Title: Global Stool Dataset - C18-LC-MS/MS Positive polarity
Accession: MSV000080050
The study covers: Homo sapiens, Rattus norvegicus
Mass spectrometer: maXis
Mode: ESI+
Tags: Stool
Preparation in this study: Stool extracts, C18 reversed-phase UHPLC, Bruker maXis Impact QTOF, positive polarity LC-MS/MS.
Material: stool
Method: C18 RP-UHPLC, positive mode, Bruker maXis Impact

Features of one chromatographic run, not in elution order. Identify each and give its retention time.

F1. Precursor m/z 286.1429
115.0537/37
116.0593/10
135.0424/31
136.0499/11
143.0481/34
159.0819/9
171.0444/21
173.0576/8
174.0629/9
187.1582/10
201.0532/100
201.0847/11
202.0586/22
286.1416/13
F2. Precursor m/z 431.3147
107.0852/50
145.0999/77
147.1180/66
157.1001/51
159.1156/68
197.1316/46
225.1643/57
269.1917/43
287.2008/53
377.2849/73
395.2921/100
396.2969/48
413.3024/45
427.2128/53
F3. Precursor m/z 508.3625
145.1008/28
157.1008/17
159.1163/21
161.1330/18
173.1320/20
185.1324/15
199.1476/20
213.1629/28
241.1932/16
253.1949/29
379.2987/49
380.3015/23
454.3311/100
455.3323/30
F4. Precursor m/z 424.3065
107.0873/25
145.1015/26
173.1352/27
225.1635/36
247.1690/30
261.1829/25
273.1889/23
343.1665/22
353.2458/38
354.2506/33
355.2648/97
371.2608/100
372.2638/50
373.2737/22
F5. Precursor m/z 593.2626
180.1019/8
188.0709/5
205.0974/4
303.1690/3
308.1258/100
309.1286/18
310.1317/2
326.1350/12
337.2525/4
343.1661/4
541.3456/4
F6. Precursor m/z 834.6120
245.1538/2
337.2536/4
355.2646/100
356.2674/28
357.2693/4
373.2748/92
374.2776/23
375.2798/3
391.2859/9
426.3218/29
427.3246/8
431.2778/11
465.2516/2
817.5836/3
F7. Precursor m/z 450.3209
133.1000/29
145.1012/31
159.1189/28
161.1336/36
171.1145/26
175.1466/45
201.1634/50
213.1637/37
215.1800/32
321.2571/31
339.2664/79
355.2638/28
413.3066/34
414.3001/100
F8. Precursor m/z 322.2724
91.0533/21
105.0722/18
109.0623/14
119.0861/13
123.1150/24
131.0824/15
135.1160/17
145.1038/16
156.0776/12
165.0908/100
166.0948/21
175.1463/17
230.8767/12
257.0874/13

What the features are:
F1 (286.1429): Ion formula C17H20NO3+; adduct and structure open. Likely class: Benzodioxoles. Retention 8.09 min.
F2 (431.3147): Ion formula C27H43O4+; adduct and structure open. Likely class: Steroids and steroid derivatives. Retention 7.93 min.
F3 (508.3625): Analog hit: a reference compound | CC(CCC(O)CCO)C1CCC2C3C(O)CC4CC(O)CCC4(C)C3CC(O)C12C | [M+H-H2O]+ | delta +87.0320 | +C3H5NO2. Ion formula C29H50NO6+. Treat the relationship as a lead only. Retention 7.67 min.
F4 (424.3065): Ion formula C24H42NO5+; adduct and structure open. Retention 7.05 min.
Ranked candidates: 3-Dehydrocholic acid, CC(CCC(=O)O)C1CCC2C3C(O)CC4CC(=O)CCC4(C)C3CC(O)C12C as [M+NH4]+, p=0.28; CC(CCC(=O)O)C1CCC2C3C(O)CC4CC(N)(O)CCC4(C)C3CC(O)C12C as [M+H]+, p=0.06; something else, p=0.66
F5 (593.2626): Ion formula C34H38N2NaO6+; adduct and structure open. Retention 7.58 min.
F6 (834.6120): Ion formula C48H84NO10+; adduct and structure open. Retention 7.14 min.
F7 (450.3209): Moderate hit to Glycoursodeoxycholic acid, CC(CCC(=O)NCC(=O)O)C1CCC2C3C(O)CC4CC(O)CCC4(C)C3CCC12C; C26H43NO5 as [M+H]+. The formula is firmer than the structure. Ambiguous: glycodeoxycholic acid (CC(CCC(=O)NCC(=O)O)C1CCC2C3CCC4CC(O)CCC4(C)C3CC(O)C12C) fits too. Class: Steroids and steroid derivatives. Retention 7.28 min.
F8 (322.2724): Ion formula C20H36NO2+; adduct and structure open. Retention 7.99 min.
